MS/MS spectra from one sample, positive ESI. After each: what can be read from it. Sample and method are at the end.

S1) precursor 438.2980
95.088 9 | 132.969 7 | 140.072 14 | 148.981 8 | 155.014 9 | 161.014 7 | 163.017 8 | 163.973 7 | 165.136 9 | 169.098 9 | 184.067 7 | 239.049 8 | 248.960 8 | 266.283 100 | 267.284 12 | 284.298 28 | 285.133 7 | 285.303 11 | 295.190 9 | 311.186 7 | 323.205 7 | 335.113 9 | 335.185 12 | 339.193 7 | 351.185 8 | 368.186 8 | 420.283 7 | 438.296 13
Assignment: Ion formula C21H45NO6P+; adduct and structure open. Observed at 6.7 min.
Assigned peaks: m/z 438.296 C21H45NO6P+ (precursor) | m/z 339.193 C15H32O6P+ | m/z 284.298 C18H38NO+ | m/z 266.283 C18H36N+ | m/z 169.098 C6H18O3P+ | m/z 140.072 C7H10NO2+ | m/z 132.969 C3H2O4P+

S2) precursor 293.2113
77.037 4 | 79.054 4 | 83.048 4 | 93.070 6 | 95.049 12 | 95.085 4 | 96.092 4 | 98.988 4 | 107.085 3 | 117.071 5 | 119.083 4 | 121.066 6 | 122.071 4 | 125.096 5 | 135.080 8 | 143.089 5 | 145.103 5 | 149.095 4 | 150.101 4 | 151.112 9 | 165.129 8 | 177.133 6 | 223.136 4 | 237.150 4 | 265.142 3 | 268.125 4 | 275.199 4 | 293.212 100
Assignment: Ion formula C18H29O3+; adduct and structure open. Observed at 6.4 min.
Assigned peaks: m/z 293.212 C18H29O3+ (precursor) | m/z 275.199 C18H27O2+ | m/z 237.150 C14H21O3+ | m/z 223.136 C13H19O3+ | m/z 165.129 C11H17O+ | m/z 151.112 C10H15O+ | m/z 149.095 C10H13O+ | m/z 145.103 C11H13+ | m/z 135.080 C9H11O+ | m/z 125.096 C8H13O+ | m/z 121.066 C8H9O+ | m/z 117.071 C9H9+ | m/z 107.085 C8H11+ | m/z 95.085 C7H11+ | m/z 95.049 C6H7O+ | m/z 93.070 C7H9+ | m/z 83.048 C5H7O+ | m/z 79.054 C6H7+

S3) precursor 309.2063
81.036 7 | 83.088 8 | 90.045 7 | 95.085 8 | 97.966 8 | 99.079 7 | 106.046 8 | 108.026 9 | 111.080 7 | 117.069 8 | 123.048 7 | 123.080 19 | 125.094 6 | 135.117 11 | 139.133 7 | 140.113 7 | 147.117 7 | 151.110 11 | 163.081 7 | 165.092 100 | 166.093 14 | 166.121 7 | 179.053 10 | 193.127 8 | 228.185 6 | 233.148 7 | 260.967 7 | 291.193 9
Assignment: Ion formula C18H29O4+; adduct and structure open. Observed at 6.6 min.
Assigned peaks: m/z 165.092 C10H13O2+ | m/z 147.117 C11H15+ | m/z 135.117 C10H15+ | m/z 123.080 C8H11O+ | m/z 117.069 C9H9+ | m/z 111.080 C7H11O+ | m/z 95.085 C7H11+

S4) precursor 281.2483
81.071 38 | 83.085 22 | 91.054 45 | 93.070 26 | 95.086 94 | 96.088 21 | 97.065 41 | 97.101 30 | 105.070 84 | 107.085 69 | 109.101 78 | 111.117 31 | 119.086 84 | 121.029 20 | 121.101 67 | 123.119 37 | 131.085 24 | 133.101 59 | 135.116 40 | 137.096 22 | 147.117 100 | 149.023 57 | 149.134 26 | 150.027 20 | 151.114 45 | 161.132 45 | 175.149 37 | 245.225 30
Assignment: Ion formula C18H33O2+; adduct and structure open. Observed at 8.3 min.
Assigned peaks: m/z 245.225 C18H29+ | m/z 149.134 C11H17+ | m/z 147.117 C11H15+ | m/z 137.096 C9H13O+ | m/z 135.116 C10H15+ | m/z 133.101 C10H13+ | m/z 131.085 C10H11+ | m/z 123.119 C9H15+ | m/z 121.101 C9H13+ | m/z 119.086 C9H11+ | m/z 111.117 C8H15+ | m/z 109.101 C8H13+ | m/z 107.085 C8H11+ | m/z 105.070 C8H9+ | m/z 97.101 C7H13+ | m/z 97.065 C6H9O+ | m/z 95.086 C7H11+ | m/z 93.070 C7H9+ | m/z 91.054 C7H7+ | m/z 83.085 C6H11+ | m/z 81.071 C6H9+

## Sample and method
Source: Homo sapiens
Instrument: maXis
Study design: Untargeted LC-MS metabolomics of human breast milk samples to detect maternal drugs and dietary compounds in milk. The runs are milk samples from mothers plus blanks; there is no experimental group design.
Run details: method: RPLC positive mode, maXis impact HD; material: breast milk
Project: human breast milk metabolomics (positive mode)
